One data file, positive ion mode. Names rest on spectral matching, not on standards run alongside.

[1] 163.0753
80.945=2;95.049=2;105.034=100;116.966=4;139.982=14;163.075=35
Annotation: The ion is C10H11O2+. (p = 1.00). Eluted at 1.9 min.

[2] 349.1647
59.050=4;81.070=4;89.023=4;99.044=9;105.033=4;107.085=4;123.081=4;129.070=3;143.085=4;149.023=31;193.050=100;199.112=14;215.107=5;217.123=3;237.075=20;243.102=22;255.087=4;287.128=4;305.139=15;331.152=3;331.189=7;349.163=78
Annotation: Main product ions: 243.102 C15H15O3+, 237.075 C12H13O5+, 193.050 C10H9O4+, 149.023 C8H5O3+. The ion is C19H25O6+. (p = 0.97). Eluted at 3.7 min.

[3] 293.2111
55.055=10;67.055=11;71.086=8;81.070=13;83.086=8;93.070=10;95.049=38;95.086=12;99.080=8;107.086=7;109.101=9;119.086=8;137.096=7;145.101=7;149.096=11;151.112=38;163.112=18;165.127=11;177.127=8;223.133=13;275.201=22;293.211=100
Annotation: Main product ions: 151.112 C10H15O+, 95.049 C6H7O+. The ion is C18H29O3+. (p = 1.00). Eluted at 4.1 min.

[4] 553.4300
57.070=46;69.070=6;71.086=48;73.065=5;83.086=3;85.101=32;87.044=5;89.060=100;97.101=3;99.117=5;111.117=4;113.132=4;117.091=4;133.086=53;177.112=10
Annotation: Assigned ions: 177.112 C8H17O4+, 133.086 C6H13O3+, 89.060 C4H9O2+, 85.101 C6H13+, 71.086 C5H11+, 57.070 C4H9+. The ion is C29H61O9+. Likely class: Organooxygen compounds. (p = 0.99). Eluted at 5.8 min.

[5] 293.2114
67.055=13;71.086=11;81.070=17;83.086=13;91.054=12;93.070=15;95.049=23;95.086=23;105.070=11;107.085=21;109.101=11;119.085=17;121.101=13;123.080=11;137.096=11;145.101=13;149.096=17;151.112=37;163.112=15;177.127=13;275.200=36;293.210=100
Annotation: Fragment formulas: 275.200 C18H27O2+, 151.112 C10H15O+. The ion is C18H29O3+. (p = 1.00). Eluted at 3.8 min.

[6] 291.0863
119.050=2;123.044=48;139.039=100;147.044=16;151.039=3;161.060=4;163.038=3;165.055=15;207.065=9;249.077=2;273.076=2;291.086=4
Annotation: Main product ions: 139.039 C7H7O3+, 123.044 C7H7O2+. epicatechin, C15H14O6, [M+H]+, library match (level 2). SMILES c1cc(C2Oc3cc(O)cc(O)c3CC2O)cc(O)c1O Alternative with the same formula: 3`,4,4`,5,7-Pentahydroxyflavan (Oc1cc(O)c2c(c1)OC(c1ccc(O)c(O)c1)CC2O). Eluted at 1.7 min.

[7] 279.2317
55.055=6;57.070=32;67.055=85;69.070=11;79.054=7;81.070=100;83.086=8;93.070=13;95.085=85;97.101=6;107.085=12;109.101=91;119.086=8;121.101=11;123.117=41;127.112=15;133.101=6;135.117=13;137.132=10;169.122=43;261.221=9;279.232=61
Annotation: The ion is C18H31O2+. Likely class: Fatty Acyls. (p = 1.00). Eluted at 5.6 min.

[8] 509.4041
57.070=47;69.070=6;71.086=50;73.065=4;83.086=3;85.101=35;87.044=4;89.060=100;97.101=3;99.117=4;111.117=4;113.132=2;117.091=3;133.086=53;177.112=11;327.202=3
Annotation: Peaks explained: 99.117 C7H15+, 85.101 C6H13+, 71.086 C5H11+, 69.070 C5H9+, 57.070 C4H9+. Likely formula C27H56O8 ([M+H]+, ion C27H57O8+). Likely class: Organooxygen compounds. (p = 0.99). Eluted at 5.8 min.
Possible structures for C27H56O8 [M+H]+ (probability): 0.30 CCCCCCCCCCCCCOCCOCCOCCOCCOCCOCCOCCO | 0.10 CC(C)CCCCCCCCCCOCCOCCOCCOCCOCCOCCOCCO | 0.60 other

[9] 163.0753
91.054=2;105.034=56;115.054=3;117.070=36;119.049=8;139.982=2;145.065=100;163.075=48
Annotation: Fragment formulas: 145.065 C10H9O+, 119.049 C8H7O+, 117.070 C9H9+, 105.034 C7H5O+. The ion is C10H11O2+. (p = 1.00). Eluted at 3.5 min.

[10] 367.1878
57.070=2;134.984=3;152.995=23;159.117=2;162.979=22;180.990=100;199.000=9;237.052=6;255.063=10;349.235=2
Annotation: Fragments: 255.063 C8H16O7P+, 180.990 C4H6O6P+, 162.979 C4H4O5P+, 152.995 C3H6O5P+. Likely formula C16H31O7P ([M+H]+, ion C16H32O7P+). Likely class: Organic phosphonic acids and derivatives. (p = 0.93). Eluted at 4.8 min.
Possible structures for C16H31O7P [M+H]+ (probability): 0.07 CCCCOC(=O)CC(C(=O)O)P(=O)(OCCCC)OCCCC (in silico) | 0.05 CCCCOC(=O)CC(C(=O)OCCCC)P(=O)(OCC)OCC (in silico) | 0.88 other

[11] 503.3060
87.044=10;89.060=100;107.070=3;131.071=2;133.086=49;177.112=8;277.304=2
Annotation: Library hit: undecaethylene glycol; C22H46O12; [M+H]+; OCCOCCOCCOCCOCCOCCOCCOCCOCCOCCOCCO. Belongs to Organooxygen compounds. Eluted at 3.0 min.

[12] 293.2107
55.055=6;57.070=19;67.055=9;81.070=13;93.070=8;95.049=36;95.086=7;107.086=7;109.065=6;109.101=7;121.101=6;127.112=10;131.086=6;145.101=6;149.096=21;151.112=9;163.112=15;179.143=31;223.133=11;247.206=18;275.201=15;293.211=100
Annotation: Peaks explained: 275.201 C18H27O2+, 247.206 C17H27O+, 179.143 C12H19O+, 149.096 C10H13O+, 95.049 C6H7O+, 57.070 C4H9+. The ion is C18H29O3+. (p = 1.00). Eluted at 5.0 min.

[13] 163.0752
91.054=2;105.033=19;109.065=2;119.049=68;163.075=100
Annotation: Main product ions: 119.049 C8H7O+, 105.033 C7H5O+. The ion is C10H11O2+. (p = 1.00). Eluted at 5.1 min.

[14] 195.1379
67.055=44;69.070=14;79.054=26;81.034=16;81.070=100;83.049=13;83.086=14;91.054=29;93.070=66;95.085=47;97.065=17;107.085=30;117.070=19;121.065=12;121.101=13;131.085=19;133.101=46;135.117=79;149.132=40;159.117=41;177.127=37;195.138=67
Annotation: Fragment formulas: 135.117 C10H15+, 133.101 C10H13+, 95.085 C7H11+, 93.070 C7H9+, 81.070 C6H9+, 67.055 C5H7+. The ion is C12H19O2+. (p = 1.00). Eluted at 3.8 min.

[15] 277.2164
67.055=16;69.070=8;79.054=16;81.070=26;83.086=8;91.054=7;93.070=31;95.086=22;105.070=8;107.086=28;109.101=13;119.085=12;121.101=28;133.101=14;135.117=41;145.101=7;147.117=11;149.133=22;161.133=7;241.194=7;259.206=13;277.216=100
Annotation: Peaks explained: 135.117 C10H15+, 121.101 C9H13+, 93.070 C7H9+. The ion is C18H29O2+. (p = 1.00). Eluted at 4.3 min.

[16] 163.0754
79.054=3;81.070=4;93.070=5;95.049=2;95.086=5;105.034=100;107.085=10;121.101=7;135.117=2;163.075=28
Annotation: Fragment formulas: 107.085 C8H11+, 105.034 C7H5O+, 93.070 C7H9+, 81.070 C6H9+. The ion is C10H11O2+. (p = 1.00). Eluted at 4.2 min.

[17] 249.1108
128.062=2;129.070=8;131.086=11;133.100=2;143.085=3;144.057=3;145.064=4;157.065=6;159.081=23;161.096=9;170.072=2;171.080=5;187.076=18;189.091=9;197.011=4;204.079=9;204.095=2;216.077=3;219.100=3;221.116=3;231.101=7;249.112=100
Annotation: Peaks explained: 189.091 C12H13O2+, 187.076 C12H11O2+, 161.096 C11H13O+, 159.081 C11H11O+, 131.086 C10H11+, 129.070 C10H9+. The ion is C14H17O4+. (p = 1.00). Eluted at 2.3 min.

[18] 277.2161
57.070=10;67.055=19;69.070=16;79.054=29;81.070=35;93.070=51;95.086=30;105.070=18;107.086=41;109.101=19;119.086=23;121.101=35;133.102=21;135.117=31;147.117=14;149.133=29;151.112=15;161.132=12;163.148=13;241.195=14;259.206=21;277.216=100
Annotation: Assigned ions: 107.086 C8H11+, 93.070 C7H9+. The ion is C18H29O2+. (p = 1.00). Eluted at 5.2 min.

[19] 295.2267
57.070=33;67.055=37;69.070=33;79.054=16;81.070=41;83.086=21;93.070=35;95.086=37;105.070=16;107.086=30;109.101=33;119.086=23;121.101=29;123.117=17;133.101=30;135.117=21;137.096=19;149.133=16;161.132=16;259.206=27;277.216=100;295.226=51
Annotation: Main product ions: 277.216 C18H29O2+, 81.070 C6H9+. The ion is C18H31O3+. (p = 1.00). Eluted at 4.6 min.

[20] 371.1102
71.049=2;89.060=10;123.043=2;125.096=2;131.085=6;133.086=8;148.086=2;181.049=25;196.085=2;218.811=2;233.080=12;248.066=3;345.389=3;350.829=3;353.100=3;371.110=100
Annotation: Main product ions: 353.100 C18H18NaO6+, 233.080 C13H13O4+, 181.049 C9H9O4+, 133.086 C6H13O3+, 131.085 C10H11+, 89.060 C4H9O2+. Tentative composition C18H20NaO7+. (p = 0.72). Eluted at 3.3 min.

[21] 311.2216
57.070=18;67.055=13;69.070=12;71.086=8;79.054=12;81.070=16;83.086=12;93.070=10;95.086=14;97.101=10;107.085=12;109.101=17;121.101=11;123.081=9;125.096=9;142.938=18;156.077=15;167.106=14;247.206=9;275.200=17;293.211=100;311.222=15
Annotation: The ion is C18H31O4+. (p = 1.00). Eluted at 5.1 min.

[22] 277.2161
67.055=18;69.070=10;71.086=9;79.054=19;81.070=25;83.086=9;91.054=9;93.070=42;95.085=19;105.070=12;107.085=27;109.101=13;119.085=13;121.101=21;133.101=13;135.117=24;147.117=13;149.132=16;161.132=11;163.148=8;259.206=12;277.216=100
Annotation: Fragment formulas: 135.117 C10H15+, 107.085 C8H11+, 93.070 C7H9+, 81.070 C6H9+. The ion is C18H29O2+. (p = 1.00). Eluted at 4.8 min.

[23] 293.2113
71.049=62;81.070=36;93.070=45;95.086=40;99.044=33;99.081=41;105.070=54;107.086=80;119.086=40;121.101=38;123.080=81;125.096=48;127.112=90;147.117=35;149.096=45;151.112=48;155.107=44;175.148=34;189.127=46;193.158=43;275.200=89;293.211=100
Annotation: Main product ions: 275.200 C18H27O2+, 127.112 C8H15O+. The ion is C18H29O3+. (p = 1.00). Eluted at 3.5 min.

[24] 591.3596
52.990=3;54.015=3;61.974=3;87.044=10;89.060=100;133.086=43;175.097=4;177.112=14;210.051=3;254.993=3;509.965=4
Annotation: Main product ions: 133.086 C6H13O3+, 89.060 C4H9O2+. [M+H]+ of C26H54O14. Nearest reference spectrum HO-PEG13-OH, OCCOCCOCCOCCOCCOCCOCCOCCOCCOCCOCCOCCOCCO; the fit is partial, so an isomer is as likely. Eluted at 3.0 min.

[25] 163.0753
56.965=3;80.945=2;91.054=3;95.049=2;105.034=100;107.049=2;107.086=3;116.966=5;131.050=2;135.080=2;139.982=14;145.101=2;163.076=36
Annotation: The ion is C10H11O2+. (p = 1.00). Eluted at 2.2 min.
Possible structures for C10H10O2 [M+H]+ (probability): 0.20 Allyl benzoate, C=CCOC(=O)c1ccccc1 | 0.17 Benzoylacetone, CC(=O)CC(=O)c1ccccc1 | 0.63 other

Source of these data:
Sample origin: Homo sapiens
Mass spectrometer: Q Exactive
Preparation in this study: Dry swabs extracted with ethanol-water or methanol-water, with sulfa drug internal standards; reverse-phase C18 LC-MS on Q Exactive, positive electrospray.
Clinical group: Staphylococcus aureus device infection
Method: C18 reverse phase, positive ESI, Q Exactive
Material: skin swab
Extract: ethanol-water (1:1)
Treatment: bacteriophage therapy with antibiotics
Time: day 1
Project: Bacteriophage
Keywords: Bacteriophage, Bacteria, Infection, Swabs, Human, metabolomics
